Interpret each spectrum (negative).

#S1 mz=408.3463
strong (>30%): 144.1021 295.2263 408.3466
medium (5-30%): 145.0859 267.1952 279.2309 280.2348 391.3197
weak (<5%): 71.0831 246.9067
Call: Likely formula C25H47NO3 ([M-H]-, ion C25H46NO3-). Elutes at 149 s. Energy setting: 35.
Peak formulas, by exact mass: m/z 144.1021 C7H14NO2-; m/z 145.0859 C7H13O3-; m/z 267.1952 C16H27O3- (loss of C9H19N); m/z 279.2309 C18H31O2- (loss of C7H15NO); m/z 295.2263 C18H31O3- (loss of C7H15N); m/z 391.3197 C25H43O3- (loss of NH3); m/z 408.3466 C25H46NO3- (precursor)
Possible structures for C25H47NO3 [M-H]- (probability): 0.07 CCCCCCCCC=CCCCCCCCC(=O)NC(CCCCC)C(=O)O (in silico); 0.93 other

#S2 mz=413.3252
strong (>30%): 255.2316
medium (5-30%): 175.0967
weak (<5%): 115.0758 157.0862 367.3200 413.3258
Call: Composition C24H45O5-; not identified further. Elutes at 152 s. Energy setting: 35.
Peak formulas, by exact mass: m/z 157.0862 C8H13O3-; m/z 175.0967 C8H15O4-; m/z 255.2316 C16H31O2- (loss of C8H14O3); m/z 413.3258 C24H45O5- (precursor)

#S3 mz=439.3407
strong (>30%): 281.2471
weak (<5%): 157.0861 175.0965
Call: Likely formula C26H48O5 ([M-H]-, ion C26H47O5-). Elutes at 154 s. Energy setting: 35.
Peak formulas, by exact mass: m/z 281.2471 C18H33O2- (loss of C8H14O3)

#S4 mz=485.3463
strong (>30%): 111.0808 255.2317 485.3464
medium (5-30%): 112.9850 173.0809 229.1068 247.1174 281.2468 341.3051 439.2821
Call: Composition C27H49O7-; not identified further. Likely class: Glycerolipids. Elutes at 154 s. Energy setting: 35.
Peak formulas, by exact mass: m/z 111.0808 C7H11O-; m/z 173.0809 C8H13O4-; m/z 229.1068 C11H17O5-; m/z 247.1174 C11H19O6-; m/z 255.2317 C16H31O2-; m/z 281.2468 C18H33O2-; m/z 341.3051 C21H41O3- (loss of C6H8O4); m/z 485.3464 C27H49O7- (precursor)

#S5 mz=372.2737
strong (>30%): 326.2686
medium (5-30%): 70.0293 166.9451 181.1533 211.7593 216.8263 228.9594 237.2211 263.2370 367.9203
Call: Composition C20H38NO5-; not identified further. Elutes at 157 s. Energy setting: 35.
Peak formulas, by exact mass: m/z 70.0293 C3H4NO-; m/z 237.2211 C16H29O- (loss of C4H9NO4); m/z 263.2370 C18H31O- (loss of C2H7NO4); m/z 326.2686 C19H36NO3- (loss of CH2O2)

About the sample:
Mass spectrometer: Obitrap ID-X Tribrid
Method: HILIC, negative ESI, metabolomics
Run type: pooled QC
This injection: material: Bone
Project: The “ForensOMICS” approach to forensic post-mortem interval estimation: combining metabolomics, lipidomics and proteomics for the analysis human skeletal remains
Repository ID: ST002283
